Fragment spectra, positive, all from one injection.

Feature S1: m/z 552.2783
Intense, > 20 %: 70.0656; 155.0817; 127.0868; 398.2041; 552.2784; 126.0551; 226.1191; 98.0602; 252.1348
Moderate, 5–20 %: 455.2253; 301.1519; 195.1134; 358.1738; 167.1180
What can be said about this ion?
Ion C24H38N7O8+, likely [M+H]+ of C24H37N7O8; structure open. Likely class: Polypeptides. Eluted at 25 s.
Chance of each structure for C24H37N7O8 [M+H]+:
NCC(=O)N1CCCC1C(=O)N1CCCC1C(=O)N1CCCC1C(=O)NC(CCC(N)=O)C(=O)NCC(=O)O (in silico) 0.22
something else 0.78

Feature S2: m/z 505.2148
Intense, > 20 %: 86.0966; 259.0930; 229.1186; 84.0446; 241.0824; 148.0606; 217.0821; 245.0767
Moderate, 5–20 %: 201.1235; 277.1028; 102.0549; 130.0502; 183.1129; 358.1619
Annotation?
Fragment formulas: 259.0930 C10H15N2O6+, 86.0966 C5H12N+. Ion C20H33N4O11+, likely [M+H]+ of C20H32N4O11; structure open. Likely class: Polypeptides. Eluted at 27 s.
Chance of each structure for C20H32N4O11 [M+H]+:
CCC(C)C(N)C(=O)NC(CC(=O)O)C(=O)NC(CCC(=O)O)C(=O)NC(CCC(=O)O)C(=O)O (in silico) 0.15
something else 0.85

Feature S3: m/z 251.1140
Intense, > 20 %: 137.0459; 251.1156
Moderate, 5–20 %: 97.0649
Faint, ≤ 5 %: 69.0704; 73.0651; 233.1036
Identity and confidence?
Peaks explained: 137.0459 C5H5N4O+, 97.0649 C6H9O+, 73.0651 C4H9O+, 69.0704 C5H9+. Ion C11H15N4O3+, likely [M+H]+ of C11H14N4O3; structure open. Eluted at 38 s.
Chance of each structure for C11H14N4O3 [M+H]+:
O=C(O)CCCCCn1cnc2c(=O)[nH]cnc21 (in silico) 0.18
Aristeromycin M, CC1CC(n2cnc3c(=O)[nH]cnc32)C(O)C1O 0.06
something else 0.76

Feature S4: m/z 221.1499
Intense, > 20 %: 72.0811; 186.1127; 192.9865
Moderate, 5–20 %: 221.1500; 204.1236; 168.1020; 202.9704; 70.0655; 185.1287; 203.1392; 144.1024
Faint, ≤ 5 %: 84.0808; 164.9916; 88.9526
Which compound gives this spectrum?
Fragment formulas: 186.1127 C9H16NO3+, 72.0811 C4H10N+. Ion C9H21N2O4+, likely [M+H]+ of C9H20N2O4; structure open. Likely class: Organooxygen compounds. Eluted at 14 s.
Chance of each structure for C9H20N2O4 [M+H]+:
NCCCCNCC(=O)C(O)C(O)CO (in silico) 0.18
2-(4-aminobutylamino)oxane-3,4,5-triol, NCCCCNC1OCC(O)C(O)C1O 0.03
something else 0.79

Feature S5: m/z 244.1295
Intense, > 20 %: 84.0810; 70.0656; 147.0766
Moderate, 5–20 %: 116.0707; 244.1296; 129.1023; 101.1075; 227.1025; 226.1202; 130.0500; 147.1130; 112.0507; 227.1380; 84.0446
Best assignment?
The ion is C10H18N3O4+. Likely class: Carboxylic acids and derivatives. Eluted at 23 s.

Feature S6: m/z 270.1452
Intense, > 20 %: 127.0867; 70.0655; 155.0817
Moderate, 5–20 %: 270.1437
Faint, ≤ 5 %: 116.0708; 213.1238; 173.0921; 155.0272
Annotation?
The ion is C12H20N3O4+. Likely class: Polypeptides. Eluted at 28 s.

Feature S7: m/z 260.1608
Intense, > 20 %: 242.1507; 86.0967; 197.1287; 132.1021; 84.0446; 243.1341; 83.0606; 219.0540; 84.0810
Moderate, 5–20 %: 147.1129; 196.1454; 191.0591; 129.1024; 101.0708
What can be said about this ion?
Ion C11H22N3O4+, likely [M+H]+ of C11H21N3O4; structure open. Likely class: Carboxylic acids and derivatives. Eluted at 35 s.
Chance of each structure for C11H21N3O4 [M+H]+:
Gln-Ile, CCC(C)C(NC(=O)C(N)CCC(N)=O)C(=O)O 0.10
Gln-Leu, CC(C)CC(NC(=O)C(N)CCC(N)=O)C(=O)O 0.06
something else 0.84

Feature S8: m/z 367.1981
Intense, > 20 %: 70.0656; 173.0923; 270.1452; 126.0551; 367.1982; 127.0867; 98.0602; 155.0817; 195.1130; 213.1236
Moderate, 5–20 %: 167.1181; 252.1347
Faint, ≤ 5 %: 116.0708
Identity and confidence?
Ion C17H27N4O5+, likely [M+H]+ of C17H26N4O5; structure open. Likely class: Polypeptides. Eluted at 24 s.
Chance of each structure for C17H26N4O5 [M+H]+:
O=C(O)CNC(=O)C1CCCN1C(=O)C1CCCN1C(=O)C1CCCN1 (in silico) 0.09
O=C(O)C1CCCN1C(=O)CNC(=O)C1CCCN1C(=O)C1CCCN1 (in silico) 0.07
something else 0.84

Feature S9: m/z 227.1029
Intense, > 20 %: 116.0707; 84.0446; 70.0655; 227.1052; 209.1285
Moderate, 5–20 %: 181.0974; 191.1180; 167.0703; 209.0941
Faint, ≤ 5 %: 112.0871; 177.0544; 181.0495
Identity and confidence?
Main product ions: 116.0707 C5H10NO2+, 84.0446 C4H6NO+. Putatively PyroGlu-Pro (C10H14N2O4, [M+H]+): O=C1CCC(C(=O)N2CCCC2C(=O)O)N1 No standard was run, so an isomer is possible. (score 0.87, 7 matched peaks). Eluted at 31 s.

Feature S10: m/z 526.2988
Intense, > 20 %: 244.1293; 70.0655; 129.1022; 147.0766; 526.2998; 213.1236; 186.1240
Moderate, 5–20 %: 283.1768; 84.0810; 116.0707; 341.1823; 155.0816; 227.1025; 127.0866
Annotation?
Ion C23H40N7O7+, likely [M+H]+ of C23H39N7O7; structure open. Likely class: Polypeptides. Eluted at 27 s.
Chance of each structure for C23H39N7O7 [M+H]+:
NCCCCC(NC(=O)CNC(=O)C1CCCN1)C(=O)N1CCCC1C(=O)NC(CCC(N)=O)C(=O)O (in silico) 0.17
NCCCCC(NC(=O)C1CCCN1C(=O)CN)C(=O)N1CCCC1C(=O)NC(CCC(N)=O)C(=O)O (in silico) 0.03
something else 0.80

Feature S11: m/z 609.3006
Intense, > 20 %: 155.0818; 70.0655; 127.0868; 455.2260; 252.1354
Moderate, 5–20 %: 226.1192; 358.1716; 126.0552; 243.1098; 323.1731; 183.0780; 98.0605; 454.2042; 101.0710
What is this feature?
Ion C26H41N8O9+, likely [M+H]+ of C26H40N8O9; structure open. Likely class: Polypeptides. Eluted at 26 s.
Chance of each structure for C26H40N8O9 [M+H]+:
NCC(=O)N1CCCC1C(=O)N1CCCC1C(=O)N1CCCC1C(=O)NC(CCC(N)=O)C(=O)NCC(=O)NCC(=O)O (in silico) 0.20
something else 0.80

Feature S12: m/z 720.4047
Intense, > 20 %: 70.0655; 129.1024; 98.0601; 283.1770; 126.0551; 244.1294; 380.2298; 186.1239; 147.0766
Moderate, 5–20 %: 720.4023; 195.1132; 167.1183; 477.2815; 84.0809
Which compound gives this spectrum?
Ion C33H54N9O9+, likely [M+H]+ of C33H53N9O9; structure open. Likely class: Polypeptides. Eluted at 29 s.
Chance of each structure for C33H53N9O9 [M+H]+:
NCCCCC(NC(=O)CNC(=O)C1CCCN1C(=O)C1CCCN1C(=O)C1CCCN1)C(=O)N1CCCC1C(=O)NC(CCC(N)=O)C(=O)O (in silico) 0.19
something else 0.81

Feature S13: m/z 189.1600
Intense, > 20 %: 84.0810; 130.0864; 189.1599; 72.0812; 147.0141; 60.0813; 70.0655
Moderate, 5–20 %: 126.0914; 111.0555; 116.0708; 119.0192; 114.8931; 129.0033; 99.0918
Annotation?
The ion is C9H21N2O2+. Likely class: Carboxylic acids and derivatives. Eluted at 16 s.

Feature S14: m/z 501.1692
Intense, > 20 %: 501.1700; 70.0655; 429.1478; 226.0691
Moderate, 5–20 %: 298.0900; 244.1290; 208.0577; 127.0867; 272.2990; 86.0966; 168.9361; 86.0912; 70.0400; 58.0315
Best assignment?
The ion is C19H30N2NaO12+. Another ion of the same compound would help confirm this. Eluted at 30 s.

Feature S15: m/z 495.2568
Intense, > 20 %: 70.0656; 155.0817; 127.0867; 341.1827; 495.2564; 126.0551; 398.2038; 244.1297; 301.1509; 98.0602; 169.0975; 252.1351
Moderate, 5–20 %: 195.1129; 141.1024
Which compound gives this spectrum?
Ion C22H35N6O7+, likely [M+H]+ of C22H34N6O7; structure open. Eluted at 24 s.
Chance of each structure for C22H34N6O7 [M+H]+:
NCC(=O)N1CCCC1C(=O)N1CCCC1C(=O)N1CCCC1C(=O)NC(CCC(N)=O)C(=O)O (in silico) 0.23
something else 0.77

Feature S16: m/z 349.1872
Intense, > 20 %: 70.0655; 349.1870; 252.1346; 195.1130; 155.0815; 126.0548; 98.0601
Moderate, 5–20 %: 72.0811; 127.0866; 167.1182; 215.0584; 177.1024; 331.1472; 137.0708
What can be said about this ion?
Ion C17H25N4O4+, likely [M+H]+ of C17H24N4O4; structure open. Eluted at 38 s.
Chance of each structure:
O=C1NCC(=O)N2CCCC2C(=O)N2CCCC2C(=O)N2CCCC12 as [M+H]+ (in silico) 0.14
O=C(O)C1CCCN1C(=O)CNC(=O)C1CCCN1C(=O)C1CCCN1 as [M+H-H2O]+ (in silico) 0.04
something else 0.82

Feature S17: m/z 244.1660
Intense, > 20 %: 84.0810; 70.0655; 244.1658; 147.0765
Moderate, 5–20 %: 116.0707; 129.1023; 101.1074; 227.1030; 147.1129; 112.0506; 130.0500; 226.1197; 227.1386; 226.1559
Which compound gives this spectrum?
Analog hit: Lysyl-Isoleucine | CCC(C)C(NC(=O)C(N)CCCCN)C(=O)O | [M+H]+ | delta -16.0313 | -CH4. Likely C11H21N3O3, observed as [M+H]+. The scaffold is a hypothesis. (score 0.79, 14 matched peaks). Eluted at 21 s.

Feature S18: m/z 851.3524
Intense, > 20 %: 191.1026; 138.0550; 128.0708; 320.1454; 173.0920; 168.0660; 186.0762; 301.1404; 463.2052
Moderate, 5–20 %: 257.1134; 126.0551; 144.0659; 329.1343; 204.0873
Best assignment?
Fragment formulas: 320.1454 C12H22N3O7+, 191.1026 C7H15N2O4+, 138.0550 C7H8NO2+, 128.0708 C6H10NO2+. Ion C34H55N6O19+, likely [M+H]+ of C34H54N6O19; structure open. Likely class: Carboxylic acids and derivatives. Eluted at 32 s.
Chance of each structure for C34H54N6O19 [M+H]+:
(NAG)(anNAM)-Aem, CC(=O)NC1C(OC2C3COC(O3)C(NC(C)=O)C2OC(C)C(=O)NC(C)C(=O)NC(CCC(=O)NC(CCCC(N)C(=O)O)C(=O)O)C(=O)O)OC(CO)C(O)C1O 0.06
CC(=O)NC1C(OC2C3COC(O3)C(NC(C)=O)C2OC(C)C(=O)NC(C)C(=O)NC(CCC(=O)O)C(=O)NC(CCCC(N)C(=O)O)C(=O)O)OC(CO)C(O)C1O 0.05
something else 0.89

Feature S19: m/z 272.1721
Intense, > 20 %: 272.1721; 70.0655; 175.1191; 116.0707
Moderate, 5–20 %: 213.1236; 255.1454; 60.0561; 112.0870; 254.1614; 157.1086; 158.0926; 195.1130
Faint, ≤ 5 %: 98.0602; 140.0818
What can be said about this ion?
Ion C11H22N5O3+, likely [M+H]+ of C11H21N5O3; structure open. Eluted at 20 s.
Chance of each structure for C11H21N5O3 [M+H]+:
NC(N)=NCCCC(N)C(=O)N1CCCC1C(=O)O 0.40
Prolylarginine, N=C(N)NCCCC(NC(=O)C1CCCN1)C(=O)O 0.07
something else 0.53

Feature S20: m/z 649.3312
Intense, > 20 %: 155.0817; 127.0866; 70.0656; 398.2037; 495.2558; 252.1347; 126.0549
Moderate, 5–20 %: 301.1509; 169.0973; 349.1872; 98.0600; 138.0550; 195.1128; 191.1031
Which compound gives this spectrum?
Ion C29H45N8O9+, likely [M+H]+ of C29H44N8O9; structure open. Likely class: Polypeptides. Eluted at 31 s.

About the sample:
Species: Homo sapiens
Instrument: Q Exactive
Sample: treatment: bacteriophage therapy with antibiotics; method: C18 reverse phase, positive ESI, Q Exactive; material: saliva swab; extract: methanol-water (4:1); time: day 34; clinical group: Staphylococcus aureus device infection
Data set: Bacteriophage
